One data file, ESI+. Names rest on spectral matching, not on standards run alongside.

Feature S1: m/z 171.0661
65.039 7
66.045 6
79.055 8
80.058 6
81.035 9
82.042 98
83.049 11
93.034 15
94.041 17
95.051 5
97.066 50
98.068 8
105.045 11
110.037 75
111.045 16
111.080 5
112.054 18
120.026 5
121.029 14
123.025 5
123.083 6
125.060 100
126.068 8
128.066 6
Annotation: Likely formula C8H10O4 ([M+H]+, ion C8H11O4+). Retention time: 150 s.
Peak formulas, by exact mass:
m/z 65.039 C5H5+
m/z 79.055 C6H7+ (loss of C2H4O4)
m/z 83.049 C5H7O+ (loss of C3H4O3)
m/z 93.034 C6H5O+ (loss of C2H6O3)
m/z 94.041 C6H6O+•
m/z 95.051 C6H7O+ (loss of C2H4O3)
m/z 110.037 C6H6O2+•
m/z 111.045 C6H7O2+ (loss of C2H4O2)
m/z 121.029 C7H5O2+ (loss of CH6O2)
m/z 125.060 C7H9O2+ (loss of CH2O2)
Structure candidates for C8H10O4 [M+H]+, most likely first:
0.47 Penicillic acid, C=C(C)C(=O)C(=CC(=O)O)OC
0.08 5-hydroxy-4-methoxy-5-prop-1-en-2-ylfuran-2-one, C=C(C)C1(O)OC(=O)C=C1OC
0.06 Aspersclerotiorone G, C=C(OC)C1(O)OC(=O)C=C1C
0.05 3-methoxy-6,6-dimethylpyran-2,5-dione, COC1=CC(=O)C(C)(C)OC1=O
0.34 other

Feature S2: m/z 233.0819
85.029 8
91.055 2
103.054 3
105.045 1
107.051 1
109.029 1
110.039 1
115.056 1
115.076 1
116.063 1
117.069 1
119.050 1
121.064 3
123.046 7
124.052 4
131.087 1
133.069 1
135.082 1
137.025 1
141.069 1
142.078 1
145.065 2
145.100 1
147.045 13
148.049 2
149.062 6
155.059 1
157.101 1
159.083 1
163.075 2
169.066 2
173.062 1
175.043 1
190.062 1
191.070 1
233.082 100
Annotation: Likely formula C13H12O4 ([M+H]+, ion C13H13O4+). Retention time: 161 s.
Peak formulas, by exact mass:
m/z 85.029 C4H5O2+
m/z 91.055 C7H7+
m/z 103.054 C8H7+
m/z 109.029 C6H5O2+
m/z 115.056 C9H7+
m/z 119.050 C8H7O+
m/z 124.052 C7H8O2+•
m/z 131.087 C10H11+
m/z 135.082 C9H11O+ (loss of C4H2O3)
m/z 145.065 C10H9O+ (loss of C3H4O3)
m/z 147.045 C9H7O2+ (loss of C4H6O2)
m/z 163.075 C10H11O2+ (loss of C3H2O2)
m/z 169.066 C12H9O+ (loss of CH2O2 + H2O)
m/z 191.070 C11H11O3+ (loss of C2H2O)
m/z 233.082 precursor
Structure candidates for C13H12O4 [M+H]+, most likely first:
0.17 2-[(3,5-dihydroxyphenyl)methyl]-6-methylpyran-4-one, Cc1cc(=O)cc(Cc2cc(O)cc(O)c2)o1
0.83 other

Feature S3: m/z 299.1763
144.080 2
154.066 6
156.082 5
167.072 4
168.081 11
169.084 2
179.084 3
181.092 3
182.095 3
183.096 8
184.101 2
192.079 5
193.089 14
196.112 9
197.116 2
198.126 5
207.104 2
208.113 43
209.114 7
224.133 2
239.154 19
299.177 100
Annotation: Roquefortine A, C18H22N2O2, [M+H]+, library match (level 2). SMILES CC(=O)OC1C(C)CN(C)C2Cc3c[nH]c4cccc(c34)C12. Class: Alkaloids and derivatives / Ergoline and derivatives. Retention time: 170 s.
Peak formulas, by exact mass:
m/z 154.066 C11H8N+
m/z 156.082 C11H10N+
m/z 168.081 C12H10N+
m/z 193.089 C14H11N+•
m/z 196.112 C14H14N+
m/z 208.113 C15H14N+ (loss of C3H9NO2)
m/z 239.154 C16H19N2+ (piece *C1C(C)CN(C)C2Cc3c[nH]c4cccc(c34)C12)
m/z 299.177 precursor

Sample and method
Organism: Acrodontium salmoneum
Acquired on: impact HD
Preparation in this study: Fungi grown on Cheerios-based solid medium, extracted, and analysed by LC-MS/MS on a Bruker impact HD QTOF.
Material: fungal culture extract
Medium: Cheerios-based medium
Study: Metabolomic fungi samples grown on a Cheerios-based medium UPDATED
Keywords: Metabolomic, fungi, Microbes, Cheerios
